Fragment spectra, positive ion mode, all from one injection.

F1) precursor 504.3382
dominant [above 50% of base peak] at m/z 133.087, 487.312 [C22H47O11+ loss of NH3], 504.338 [precursor].
major [15-50%] at m/z 89.060 [C4H9O2+], 103.040 [C4H7O3+], 117.056, 177.112.
minor [4-15%] at m/z 87.044 [C4H7O2+], 90.062, 103.076 [C5H11O2+], 134.088, 147.103, 211.170, 221.142, 235.156, 265.165 [C12H25O6+], 279.179, 297.191 [C13H29O7+], 411.261, 429.269 [C19H41O10+ loss of C3H9NO], 488.306 [C21H46NO11+ loss of CH4], 489.315.
What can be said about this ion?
The ion is C22H50NO11+. Another ion of the same compound would help confirm this. Retention 2.9 min.

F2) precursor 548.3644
dominant [above 50% of base peak] at m/z 531.339 [C24H51O12+ loss of NH3], 548.363 [precursor].
major [15-50%] at m/z 89.059 [C4H9O2+], 133.086, 177.112, 265.146 [C18H19NO+•], 268.083.
minor [4-15%] at m/z 103.075 [C5H11O2+], 124.040, 134.088, 147.101 [C7H15O3+], 191.130 [C12H17NO+•], 221.137, 266.148, 279.180 [C13H27O6+], 411.257, 532.342.
trace [below 4%] at m/z 106.028, 123.079, 175.097 [C8H15O4+], 473.294, 532.213.
Identity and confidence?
The ion is C24H54NO12+. Another ion of the same compound would help confirm this. Retention 3.0 min.

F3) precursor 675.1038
dominant [above 50% of base peak] at m/z 89.060 [C4H9O2+], 133.085, 177.112, 673.371.
major [15-50%] at m/z 101.060 [C5H9O2+], 113.059, 115.074, 117.091 [C6H13O2+], 131.087 [C7H12FO+], 147.101, 153.100, 162.108, 178.116, 184.067, 190.117, 671.389, 672.337.
minor [4-15%] at m/z 87.042, 175.096 [C8H15O4+], 195.114, 202.115, 227.128.
What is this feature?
Formula C20H19FN10O16 ([M+H]+), rings plus double bonds: 16. No structure assigned. Retention 4.9 min.
